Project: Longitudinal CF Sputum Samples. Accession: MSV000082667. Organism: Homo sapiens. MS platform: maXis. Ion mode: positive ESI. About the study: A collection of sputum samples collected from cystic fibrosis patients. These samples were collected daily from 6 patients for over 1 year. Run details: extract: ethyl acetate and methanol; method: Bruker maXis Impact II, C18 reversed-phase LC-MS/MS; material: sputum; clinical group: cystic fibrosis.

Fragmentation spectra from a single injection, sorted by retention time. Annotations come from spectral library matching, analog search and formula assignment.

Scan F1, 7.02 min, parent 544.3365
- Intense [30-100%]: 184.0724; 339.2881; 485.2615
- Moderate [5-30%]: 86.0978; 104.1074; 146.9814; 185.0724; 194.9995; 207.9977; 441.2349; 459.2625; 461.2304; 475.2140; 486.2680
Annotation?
The ion is C26H52NNaO7P+. Likely class: Glycerophospholipids. Estimated probability 1.00.
Annotated peaks: 485.2615 C23H43NaO7P+ loss of C3H9N | 339.2881 C21H39O3+ | 207.9977 C3H8NNaO6P+ | 146.9814 C2H5NaO4P+ | 104.1074 C5H14NO+

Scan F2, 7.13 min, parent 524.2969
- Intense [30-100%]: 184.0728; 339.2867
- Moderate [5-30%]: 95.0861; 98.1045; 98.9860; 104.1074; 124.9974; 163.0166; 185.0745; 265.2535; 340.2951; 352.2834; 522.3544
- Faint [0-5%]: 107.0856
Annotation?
Lipid LPS 18:1 (C24H46NO9P, [M+H]+); chains and positions are not fixed. Estimated probability 0.95.
Annotated peaks: 352.2834 C21H38NO3+ loss of C3H9O6P | 184.0728 C5H15NO4P+ | 107.0856 C8H11+ | 104.1074 C5H14NO+ | 95.0861 C7H11+

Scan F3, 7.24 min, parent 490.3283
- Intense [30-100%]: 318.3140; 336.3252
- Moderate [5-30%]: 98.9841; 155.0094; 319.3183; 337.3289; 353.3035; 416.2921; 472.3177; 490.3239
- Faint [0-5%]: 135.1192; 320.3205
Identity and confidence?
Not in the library, but it fragments like LPE O-18:2 offset by +26.0157 = +C2H2. Ion C25H49NO6P+, neutral C25H48NO6P. The link is tentative.
Annotated peaks: 490.3239 C25H49NO6P+ precursor | 472.3177 C25H47NO5P+ loss of H2O | 416.2921 C22H43NO4P+ loss of C3H6O2 | 336.3252 C22H42NO+ loss of C3H7O5P | 318.3140 C22H40N+ loss of C3H9O6P | 155.0094 C3H8O5P+ | 98.9841 H4O4P+

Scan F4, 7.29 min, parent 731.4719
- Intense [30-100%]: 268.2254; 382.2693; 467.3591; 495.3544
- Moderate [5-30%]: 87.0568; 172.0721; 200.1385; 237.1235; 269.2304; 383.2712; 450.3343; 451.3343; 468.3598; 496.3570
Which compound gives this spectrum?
C38H63N6O8+; most likely C38H62N6O8 as [M+H]+. No structure assigned. Likely class: Polypeptides. Estimated probability 0.91.
Chance of each structure for C38H62N6O8 [M+H]+: CCCCCCCCCCCCCC(=O)NCC(=O)NC(CC(N)=O)C(=O)NC(C(=O)NC(Cc1ccccc1)C(=O)NC(C)C(=O)O)C(C)CC (in silico) 0.13 | not listed 0.87
Annotated peaks: 467.3591 C25H47N4O4+ | 382.2693 C20H36N3O4+ | 237.1235 C12H17N2O3+ | 200.1385 C9H18N3O2+ | 172.0721 C6H10N3O3+

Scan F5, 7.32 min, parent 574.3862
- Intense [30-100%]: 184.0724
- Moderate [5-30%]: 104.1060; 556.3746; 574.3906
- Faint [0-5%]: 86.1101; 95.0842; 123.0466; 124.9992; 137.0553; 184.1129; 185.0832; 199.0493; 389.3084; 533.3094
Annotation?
lysophosphatidylcholine; LPC 22:3; C30H56NO7P; [M+H]+. Double-bond position and branching are not determined.
Annotated peaks: 574.3906 C30H57NO7P+ precursor | 556.3746 C30H55NO6P+ loss of H2O | 184.0724 C5H15NO4P+ | 124.9992 C2H6O4P+ | 104.1060 C5H14NO+

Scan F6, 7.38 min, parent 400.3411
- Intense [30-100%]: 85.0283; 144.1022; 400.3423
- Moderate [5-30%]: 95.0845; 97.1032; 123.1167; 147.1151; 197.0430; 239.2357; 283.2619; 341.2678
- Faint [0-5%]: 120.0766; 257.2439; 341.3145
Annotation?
Level 3: CAR 16:0 | C23H45NO4 | [M+H]+.
Annotated peaks: 400.3423 C23H46NO4+ precursor | 341.2678 C20H37O4+ loss of C3H9N | 283.2619 C18H35O2+ loss of C5H11NO2 | 239.2357 C16H31O+ loss of C7H15NO3 | 144.1022 C7H14NO2+ | 123.1167 C9H15+ | 95.0845 C7H11+ | 85.0283 C4H5O2+

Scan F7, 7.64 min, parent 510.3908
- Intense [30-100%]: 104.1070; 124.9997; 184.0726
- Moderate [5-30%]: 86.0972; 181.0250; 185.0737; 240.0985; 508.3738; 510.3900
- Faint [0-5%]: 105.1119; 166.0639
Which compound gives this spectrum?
[M+H]+ of LPC O-18:0, C26H56NO6P; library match, given at the level the spectrum supports.
Annotated peaks: 510.3900 C26H57NO6P+ precursor | 184.0726 C5H15NO4P+ | 124.9997 C2H6O4P+ | 104.1070 C5H14NO+

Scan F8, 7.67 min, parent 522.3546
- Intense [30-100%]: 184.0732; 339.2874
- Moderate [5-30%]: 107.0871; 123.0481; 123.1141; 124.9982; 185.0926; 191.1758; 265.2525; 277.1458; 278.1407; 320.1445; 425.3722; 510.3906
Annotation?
The ion is C26H53NO7P+. Likely class: Glycerophospholipids. Estimated probability 1.00.
Annotated peaks: 339.2874 C21H39O3+ loss of C5H14NO4P | 265.2525 C18H33O+ | 185.0926 C6H18O4P+ | 184.0732 C5H15NO4P+

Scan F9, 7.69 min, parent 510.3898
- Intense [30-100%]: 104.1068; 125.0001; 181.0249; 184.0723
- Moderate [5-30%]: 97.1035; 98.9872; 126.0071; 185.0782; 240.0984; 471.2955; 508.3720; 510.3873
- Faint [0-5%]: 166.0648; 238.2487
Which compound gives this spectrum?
C26H57NO6P+; most likely C26H56NO6P as [M+H]+. No structure assigned. Likely class: Glycerophospholipids. Estimated probability 0.93.
Annotated peaks: 510.3873 C26H57NO6P+ precursor | 240.0984 C8H19NO5P+ | 184.0723 C5H15NO4P+ | 181.0249 C5H10O5P+ | 125.0001 C2H6O4P+ | 104.1068 C5H14NO+

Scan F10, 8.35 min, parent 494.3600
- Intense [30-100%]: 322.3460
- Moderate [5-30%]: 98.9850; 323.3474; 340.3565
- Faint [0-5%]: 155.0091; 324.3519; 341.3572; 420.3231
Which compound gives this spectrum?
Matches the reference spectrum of LPE O-20:1: C25H52NO6P, ion [M+H]+.
Annotated peaks: 420.3231 C22H47NO4P+ loss of C3H6O2 | 340.3565 C22H46NO+ loss of C3H7O5P | 322.3460 C22H44N+ loss of C3H9O6P | 155.0091 C3H8O5P+

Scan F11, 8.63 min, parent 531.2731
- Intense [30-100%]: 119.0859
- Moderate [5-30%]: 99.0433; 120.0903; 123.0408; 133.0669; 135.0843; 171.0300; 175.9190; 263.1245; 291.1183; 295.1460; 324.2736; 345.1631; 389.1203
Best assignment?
Not annotated.

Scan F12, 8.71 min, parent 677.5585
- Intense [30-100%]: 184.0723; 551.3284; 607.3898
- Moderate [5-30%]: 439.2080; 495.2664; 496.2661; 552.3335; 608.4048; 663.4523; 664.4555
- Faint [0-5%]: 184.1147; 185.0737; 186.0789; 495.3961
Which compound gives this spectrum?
Lipid: SM 32:0;O2 (C37H77N2O6P, [M+H]+).
Annotated peaks: 184.0723 C5H15NO4P+

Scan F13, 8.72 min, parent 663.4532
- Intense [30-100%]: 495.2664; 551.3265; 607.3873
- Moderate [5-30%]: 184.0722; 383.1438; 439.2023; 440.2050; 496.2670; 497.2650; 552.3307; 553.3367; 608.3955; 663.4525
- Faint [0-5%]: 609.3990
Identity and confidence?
Level 2: Tris(2,4-di-tert-butylphenyl)phosphate | C42H63O4P | [M+H]+ | CC(C)(C)c1ccc(OP(=O)(Oc2ccc(C(C)(C)C)cc2C(C)(C)C)Oc2ccc(C(C)(C)C)cc2C(C)(C)C)c(C(C)(C)C)c1.
Annotated peaks: 663.4525 C42H64O4P+ precursor | 608.3955 C38H57O4P+• | 551.3265 C34H48O4P+ loss of C8H16 | 495.2664 C30H40O4P+ loss of C12H24 | 439.2023 C26H32O4P+

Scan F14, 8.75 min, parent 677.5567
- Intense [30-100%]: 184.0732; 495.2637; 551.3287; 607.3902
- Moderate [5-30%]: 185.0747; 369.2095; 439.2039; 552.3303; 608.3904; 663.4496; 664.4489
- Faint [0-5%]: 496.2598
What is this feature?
Level 3: SM 32:0;O2 | C37H77N2O6P | [M+H]+. Only the total of carbons and double bonds is known.
Annotated peaks: 184.0732 C5H15NO4P+

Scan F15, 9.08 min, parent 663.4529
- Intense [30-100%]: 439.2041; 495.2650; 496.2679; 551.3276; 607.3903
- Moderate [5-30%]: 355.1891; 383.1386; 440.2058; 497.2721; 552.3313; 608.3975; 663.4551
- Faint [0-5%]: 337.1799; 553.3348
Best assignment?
[M+H]+, C42H63O4P, CC(C)(C)c1ccc(OP(=O)(Oc2ccc(C(C)(C)C)cc2C(C)(C)C)Oc2ccc(C(C)(C)C)cc2C(C)(C)C)c(C(C)(C)C)c1, Tris(2,4-di-tert-butylphenyl)phosphate [level 2]. Belongs to Organic acids and derivatives / Organic phosphoric acids and derivatives.
Annotated peaks: 663.4551 C42H64O4P+ precursor | 608.3975 C38H57O4P+• | 607.3903 C38H56O4P+ loss of C4H8 | 551.3276 C34H48O4P+ loss of C8H16 | 495.2650 C30H40O4P+ loss of C12H24 | 383.1386 C22H24O4P+

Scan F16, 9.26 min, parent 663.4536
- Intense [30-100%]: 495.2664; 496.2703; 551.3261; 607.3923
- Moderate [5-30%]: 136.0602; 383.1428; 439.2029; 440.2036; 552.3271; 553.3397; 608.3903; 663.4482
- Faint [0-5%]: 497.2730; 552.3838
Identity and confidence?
[M+H]+ of Tris(2,4-di-tert-butylphenyl)phosphate (C42H63O4P); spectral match. CC(C)(C)c1ccc(OP(=O)(Oc2ccc(C(C)(C)C)cc2C(C)(C)C)Oc2ccc(C(C)(C)C)cc2C(C)(C)C)c(C(C)(C)C)c1. Belongs to Organic acids and derivatives > Organic phosphoric acids and derivatives.
Annotated peaks: 663.4482 C42H64O4P+ precursor | 551.3261 C34H48O4P+ loss of C8H16 | 495.2664 C30H40O4P+ loss of C12H24 | 439.2029 C26H32O4P+

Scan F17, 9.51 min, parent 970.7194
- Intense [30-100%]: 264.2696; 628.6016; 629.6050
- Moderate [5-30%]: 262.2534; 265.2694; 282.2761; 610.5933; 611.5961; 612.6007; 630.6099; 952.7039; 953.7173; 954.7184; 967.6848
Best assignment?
C54H100NO13+; most likely C54H99NO13 as [M+H]+. No structure assigned. Likely class: Sphingolipids. Estimated probability 0.96.
Annotated peaks: 953.7173 C54H99NO12+• | 952.7039 C54H98NO12+ loss of H2O | 629.6050 C39H81O5+ | 628.6016 C42H78NO2+

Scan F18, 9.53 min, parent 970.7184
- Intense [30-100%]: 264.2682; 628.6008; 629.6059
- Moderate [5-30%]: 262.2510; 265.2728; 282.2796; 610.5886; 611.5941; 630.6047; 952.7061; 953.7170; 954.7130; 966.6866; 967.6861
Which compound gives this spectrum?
C54H100NO13+; most likely C54H99NO13 as [M+H]+. No structure assigned. Likely class: Sphingolipids. Estimated probability 0.97.
Annotated peaks: 953.7170 C54H99NO12+• | 952.7061 C54H98NO12+ loss of H2O | 628.6008 C42H78NO2+ | 611.5941 C39H79O4+ | 264.2682 C18H34N+

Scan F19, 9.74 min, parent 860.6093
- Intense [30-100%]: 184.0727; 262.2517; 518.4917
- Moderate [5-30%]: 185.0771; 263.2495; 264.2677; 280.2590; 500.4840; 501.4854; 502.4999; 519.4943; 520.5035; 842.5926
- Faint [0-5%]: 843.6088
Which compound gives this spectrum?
Not annotated.

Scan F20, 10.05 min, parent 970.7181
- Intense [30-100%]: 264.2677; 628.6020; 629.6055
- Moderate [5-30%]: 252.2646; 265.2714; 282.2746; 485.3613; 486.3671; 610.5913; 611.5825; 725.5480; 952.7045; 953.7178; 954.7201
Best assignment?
C54H100NO13+; most likely C54H99NO13 as [M+H]+. No structure assigned. Likely class: Sphingolipids. Estimated probability 0.95.
Annotated peaks: 952.7045 C54H98NO12+ loss of H2O | 628.6020 C42H78NO2+ | 610.5913 C42H76NO+ | 485.3613 C31H49O4+ | 264.2677 C18H34N+

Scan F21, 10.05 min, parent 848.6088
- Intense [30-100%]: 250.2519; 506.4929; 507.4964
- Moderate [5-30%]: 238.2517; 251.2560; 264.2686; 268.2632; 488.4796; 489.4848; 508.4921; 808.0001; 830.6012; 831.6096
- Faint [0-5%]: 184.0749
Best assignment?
C45H86NO13+; most likely C45H85NO13 as [M+H]+. No structure assigned. Likely class: Sphingolipids. Estimated probability 0.98.
Annotated peaks: 506.4929 C33H64NO2+ | 268.2632 C17H34NO+ | 264.2686 C18H34N+ | 250.2519 C17H32N+ | 238.2517 C16H32N+ | 184.0749 C12H10NO+

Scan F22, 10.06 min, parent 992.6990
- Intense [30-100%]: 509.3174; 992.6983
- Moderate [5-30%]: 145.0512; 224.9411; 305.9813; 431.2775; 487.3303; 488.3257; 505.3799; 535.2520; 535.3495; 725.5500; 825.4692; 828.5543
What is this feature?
Lipid Hex2Cer 42:3;O2 (C54H99NO13, [M+Na]+); chains and positions are not fixed. This ion alone may not settle the call. Estimated probability 0.91.
Annotated peaks: 992.6983 C54H99NNaO13+ precursor | 725.5500 C40H78NaO9+ | 431.2775 C26H39O5+ | 305.9813 C7H7NaO12+• | 145.0512 C9H7NO+•

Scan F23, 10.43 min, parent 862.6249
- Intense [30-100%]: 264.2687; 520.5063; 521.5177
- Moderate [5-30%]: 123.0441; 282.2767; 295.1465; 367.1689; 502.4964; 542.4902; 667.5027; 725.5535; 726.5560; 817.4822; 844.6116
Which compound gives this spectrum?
C46H88NO13+; most likely C46H87NO13 as [M+H]+. No structure assigned. Likely class: Sphingolipids. Estimated probability 0.95.
Annotated peaks: 844.6116 C46H86NO12+ loss of H2O | 725.5535 C42H77O9+ loss of C4H11NO4 | 667.5027 C38H69NO8+• | 520.5063 C34H66NO2+ | 502.4964 C34H64NO+ | 367.1689 C26H23O2+ | 295.1465 C23H19+ | 264.2687 C18H34N+ | 123.0441 C7H7O2+

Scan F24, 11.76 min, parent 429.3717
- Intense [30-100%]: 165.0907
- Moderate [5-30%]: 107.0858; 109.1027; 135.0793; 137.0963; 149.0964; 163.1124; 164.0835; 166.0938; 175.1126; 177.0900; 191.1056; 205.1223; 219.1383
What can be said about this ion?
The ion is C29H49O2+. Likely class: Prenol lipids. Estimated probability 0.98.
Chance of each structure for C29H48O2 [M+H]+: Cc1c(C)c2c(c(C)c1O)CCC(C)(C=CCC(C)CCCC(C)CCCC(C)C)O2 0.26 | not listed 0.74
Annotated peaks: 219.1383 C14H19O2+ | 205.1223 C13H17O2+ | 191.1056 C12H15O2+ | 177.0900 C11H13O2+ | 165.0907 C10H13O2+ | 149.0964 C10H13O+ | 137.0963 C9H13O+ | 135.0793 C9H11O+ | 107.0858 C8H11+

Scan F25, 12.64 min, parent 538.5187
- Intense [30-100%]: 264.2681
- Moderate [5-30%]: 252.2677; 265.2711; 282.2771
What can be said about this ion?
ceramide; Cer 18:1;O2/16:0; C34H67NO3; [M+H]+.
Annotated peaks: 264.2681 C18H34N+ | 252.2677 C17H34N+

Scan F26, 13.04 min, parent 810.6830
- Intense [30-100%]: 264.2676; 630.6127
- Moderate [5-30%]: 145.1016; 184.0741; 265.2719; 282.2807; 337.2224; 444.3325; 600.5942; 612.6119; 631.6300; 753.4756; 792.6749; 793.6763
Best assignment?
hexosylceramide; HexCer 18:1;O2/24:1; C48H91NO8; [M+H]+.
Annotated peaks: 444.3325 C24H46NO6+ | 337.2224 C16H33O7+ | 264.2676 C18H34N+ | 145.1016 C11H13+

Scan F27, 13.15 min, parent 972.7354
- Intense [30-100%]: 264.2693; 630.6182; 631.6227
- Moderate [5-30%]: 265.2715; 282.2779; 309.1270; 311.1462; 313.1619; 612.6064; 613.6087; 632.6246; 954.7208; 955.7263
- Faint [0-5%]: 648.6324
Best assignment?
C54H102NO13+; most likely C54H101NO13 as [M+H]+. No structure assigned. Likely class: Sphingolipids. Estimated probability 0.97.
Annotated peaks: 955.7263 C54H101NO12+• | 954.7208 C54H100NO12+ loss of H2O | 630.6182 C42H80NO2+ | 612.6064 C42H78NO+ | 309.1270 C23H17O+ | 282.2779 C18H36NO+
